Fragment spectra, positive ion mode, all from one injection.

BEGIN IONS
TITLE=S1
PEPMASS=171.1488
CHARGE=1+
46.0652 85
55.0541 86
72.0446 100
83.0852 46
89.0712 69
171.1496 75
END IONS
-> [M+H]+ of C9H18N2O: 3-Cyclohexyl-1,1-dimethylurea, CN(C)C(=O)NC1CCCCC1. Confidence 0.92. Retention 14.9 min. CE 50.
Possible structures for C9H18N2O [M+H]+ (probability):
- 3-Cyclohexyl-1,1-dimethylurea, CN(C)C(=O)NC1CCCCC1 (0.92)
- not listed (0.08)
Annotated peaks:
- 171.1496: precursor
- 89.0712: C3H9N2O+
- 83.0852: C6H11+ (piece *C1CCCCC1)
- 72.0446: C3H6NO+
- 55.0541: C4H7+
- 46.0652: C2H8N+

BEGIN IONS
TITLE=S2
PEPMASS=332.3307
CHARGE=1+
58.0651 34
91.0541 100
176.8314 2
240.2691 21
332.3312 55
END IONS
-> [M]+ of C23H42N: Benzyl-dimethyl-tetradecylammonium, CCCCCCCCCCCCCC[N+](C)(C)Cc1ccccc1, or an isomer much like it. Class: Benzene and substituted derivatives. Confidence 0.96. Retention 14.8 min. CE 50.
Possible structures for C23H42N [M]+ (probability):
- Benzyl-dimethyl-tetradecylammonium, CCCCCCCCCCCCCC[N+](C)(C)Cc1ccccc1 (0.96)
- not listed (0.04)
Annotated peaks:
- 332.3312: precursor
- 240.2691: C16H34N+
- 91.0541: C7H7+
- 58.0651: C3H8N+

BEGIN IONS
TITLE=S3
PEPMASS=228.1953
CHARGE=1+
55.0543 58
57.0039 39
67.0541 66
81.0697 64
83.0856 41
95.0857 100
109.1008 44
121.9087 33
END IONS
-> The ion is C13H26NO2+. Confidence 1.00. Retention 14.9 min. CE 50.
Annotated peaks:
- 109.1008: C8H13+
- 95.0857: C7H11+
- 83.0856: C6H11+
- 81.0697: C6H9+
- 67.0541: C5H7+
- 55.0543: C4H7+

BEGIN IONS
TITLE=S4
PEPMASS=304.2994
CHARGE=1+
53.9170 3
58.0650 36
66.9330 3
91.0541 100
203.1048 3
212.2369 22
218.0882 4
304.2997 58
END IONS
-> The ion is C21H38N+. Confidence 1.00. Retention 14.8 min. CE 50.
Annotated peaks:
- 304.2997: precursor
- 212.2369: C14H30N+
- 91.0541: C7H7+
- 58.0650: C3H8N+

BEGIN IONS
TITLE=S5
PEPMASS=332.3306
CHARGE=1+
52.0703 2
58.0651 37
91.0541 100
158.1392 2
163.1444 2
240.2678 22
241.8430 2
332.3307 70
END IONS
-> The ion is C23H42N+. Confidence 1.00. Retention 14.8 min. CE 50.
Annotated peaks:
- 332.3307: precursor
- 240.2678: C16H34N+
- 91.0541: C7H7+
- 58.0651: C3H8N+

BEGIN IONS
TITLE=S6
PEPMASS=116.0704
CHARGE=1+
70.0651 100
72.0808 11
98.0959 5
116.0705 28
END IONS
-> [M+H]+ of C5H9NO2: Proline, O=C(O)C1CCCN1. Confidence 0.96. Retention 14.7 min. CE 50.
Possible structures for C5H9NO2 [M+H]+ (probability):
- Proline, O=C(O)C1CCCN1 (0.96)
- not listed (0.04)
Annotated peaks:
- 116.0705: precursor
- 72.0808: C4H10N+
- 70.0651: C4H8N+ pyrrolinium (proline/pyrrolidine immonium)

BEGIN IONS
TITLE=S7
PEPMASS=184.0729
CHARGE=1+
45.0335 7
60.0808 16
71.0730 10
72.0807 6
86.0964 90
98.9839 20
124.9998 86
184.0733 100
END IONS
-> The ion is C5H15NO4P+. Confidence 1.00. Retention 14.8 min. CE 50.
Annotated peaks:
- 184.0733: precursor
- 124.9998: C2H6O4P+
- 98.9839: H4O4P+
- 86.0964: C5H12N+
- 72.0807: C4H10N+
- 60.0808: C3H10N+
- 45.0335: C2H5O+

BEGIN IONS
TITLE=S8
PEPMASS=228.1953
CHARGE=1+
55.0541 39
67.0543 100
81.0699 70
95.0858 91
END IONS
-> The ion is C13H26NO2+. Confidence 1.00. Retention 14.8 min. CE 50.
Annotated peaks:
- 95.0858: C7H11+
- 81.0699: C6H9+
- 67.0543: C5H7+
- 55.0541: C4H7+

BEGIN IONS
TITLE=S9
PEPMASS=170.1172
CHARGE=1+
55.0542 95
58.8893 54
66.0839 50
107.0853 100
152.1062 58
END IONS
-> The ion is C9H16NO2+. Confidence 0.98. Retention 14.9 min. CE 50.
Possible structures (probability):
- 8-amino-7-oxononanoic acid, CC(N)C(=O)CCCCCC(=O)O as [M+H-H2O]+ (0.15)
- CC1(C)C(=O)NC2(O)CCCC21 as [M+H]+ (0.04)
- not listed (0.81)
Annotated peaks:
- 152.1062: C9H14NO+
- 107.0853: C8H11+
- 55.0542: C4H7+

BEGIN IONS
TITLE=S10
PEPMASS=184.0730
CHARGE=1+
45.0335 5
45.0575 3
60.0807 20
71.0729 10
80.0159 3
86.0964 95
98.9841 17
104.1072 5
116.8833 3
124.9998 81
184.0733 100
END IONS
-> The ion is C5H15NO4P+. Confidence 1.00. Retention 14.7 min. CE 50.
Annotated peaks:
- 184.0733: precursor
- 124.9998: C2H6O4P+
- 104.1072: C5H14NO+
- 98.9841: H4O4P+
- 86.0964: C5H12N+
- 60.0807: C3H10N+
- 45.0335: C2H5O+

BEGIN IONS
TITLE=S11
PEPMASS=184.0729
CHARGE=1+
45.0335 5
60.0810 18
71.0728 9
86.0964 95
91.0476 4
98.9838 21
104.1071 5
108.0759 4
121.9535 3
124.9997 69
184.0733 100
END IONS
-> The ion is C5H15NO4P+. Confidence 1.00. Retention 14.9 min. CE 50.
Annotated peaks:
- 184.0733: precursor
- 124.9997: C2H6O4P+
- 104.1071: C5H14NO+
- 98.9838: H4O4P+
- 86.0964: C5H12N+
- 60.0810: C3H10N+
- 45.0335: C2H5O+

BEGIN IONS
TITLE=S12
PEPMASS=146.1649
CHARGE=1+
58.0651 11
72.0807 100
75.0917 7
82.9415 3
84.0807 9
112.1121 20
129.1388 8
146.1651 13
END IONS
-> [M+H]+, C7H19N3, C(CCN)CNCCCN, spermidine [level 2]. Retention 14.9 min. CE 50.
Annotated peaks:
- 146.1651: precursor
- 129.1388: C7H17N2+
- 75.0917: C3H11N2+
- 72.0807: C4H10N+ (piece *CCCCN)
- 58.0651: C3H8N+

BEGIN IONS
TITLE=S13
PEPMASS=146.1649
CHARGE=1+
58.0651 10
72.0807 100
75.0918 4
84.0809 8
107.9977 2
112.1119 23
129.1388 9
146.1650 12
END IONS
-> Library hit: spermidine; C7H19N3; [M+H]+; NCCCCNCCCN. Retention 14.8 min. CE 50.
Annotated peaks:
- 146.1650: precursor
- 129.1388: C7H17N2+
- 75.0918: C3H11N2+
- 72.0807: C4H10N+ (piece *CCCCN)
- 58.0651: C3H8N+

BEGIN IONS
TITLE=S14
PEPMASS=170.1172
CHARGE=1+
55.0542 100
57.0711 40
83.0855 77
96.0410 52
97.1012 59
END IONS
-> The ion is C9H16NO2+. Confidence 0.99. Retention 14.7 min. CE 50.
Annotated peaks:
- 97.1012: C7H13+
- 83.0855: C6H11+
- 55.0542: C4H7+

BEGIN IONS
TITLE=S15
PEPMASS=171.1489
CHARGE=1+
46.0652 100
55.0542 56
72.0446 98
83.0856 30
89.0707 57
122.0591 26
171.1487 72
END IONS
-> [M+H]+ of C9H18N2O: 3-Cyclohexyl-1,1-dimethylurea, CN(C)C(=O)NC1CCCCC1. Class: Organic carbonic acids and derivatives. Confidence 0.92. Retention 14.8 min. CE 50.
Possible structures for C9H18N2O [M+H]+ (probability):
- 3-Cyclohexyl-1,1-dimethylurea, CN(C)C(=O)NC1CCCCC1 (0.92)
- not listed (0.08)
Annotated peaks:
- 171.1487: precursor
- 89.0707: C3H9N2O+
- 83.0856: C6H11+ (piece *C1CCCCC1)
- 72.0446: C3H6NO+
- 55.0542: C4H7+
- 46.0652: C2H8N+

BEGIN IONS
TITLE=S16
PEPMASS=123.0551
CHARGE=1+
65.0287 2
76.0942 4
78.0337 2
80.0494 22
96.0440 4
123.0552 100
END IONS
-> Ion C6H7N2O+, likely [M+H]+ of C6H6N2O; structure open. Confidence 0.92. Retention 14.7 min. CE 50.
Possible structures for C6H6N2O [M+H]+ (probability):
- Nicotinamide, NC(=O)c1cccnc1 (0.48)
- Isonicotinamide, NC(=O)c1ccncc1 (0.12)
- not listed (0.40)
Annotated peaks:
- 123.0552: precursor
- 96.0440: C5H6NO+
- 80.0494: C5H6N+
- 78.0337: C5H4N+

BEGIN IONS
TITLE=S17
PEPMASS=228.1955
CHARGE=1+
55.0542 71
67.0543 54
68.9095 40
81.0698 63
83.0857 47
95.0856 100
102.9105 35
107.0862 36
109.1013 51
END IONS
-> The ion is C13H26NO2+. Confidence 1.00. Retention 14.7 min. CE 50.
Annotated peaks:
- 109.1013: C8H13+
- 107.0862: C8H11+
- 95.0856: C7H11+
- 83.0857: C6H11+
- 81.0698: C6H9+
- 67.0543: C5H7+
- 55.0542: C4H7+

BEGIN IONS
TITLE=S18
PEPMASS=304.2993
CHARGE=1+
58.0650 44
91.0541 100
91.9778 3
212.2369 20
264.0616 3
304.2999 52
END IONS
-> [M]+ of C21H38N: Benzododecinium, CCCCCCCCCCCC[N+](C)(C)Cc1ccccc1, or an isomer much like it. Confidence 0.97. Retention 14.9 min. CE 50.
Possible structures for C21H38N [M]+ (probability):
- Benzododecinium, CCCCCCCCCCCC[N+](C)(C)Cc1ccccc1 (0.97)
- not listed (0.03)
Annotated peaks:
- 304.2999: precursor
- 212.2369: C14H30N+
- 91.0541: C7H7+
- 58.0650: C3H8N+

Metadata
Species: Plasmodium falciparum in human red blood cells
Instrument: Thermo Orbitrap Exploris 240
Treatment: vehicle (DMSO)
Health: infected
Time: 12 h
Strain: PfD7-GFP
Material: red blood cells
Sample: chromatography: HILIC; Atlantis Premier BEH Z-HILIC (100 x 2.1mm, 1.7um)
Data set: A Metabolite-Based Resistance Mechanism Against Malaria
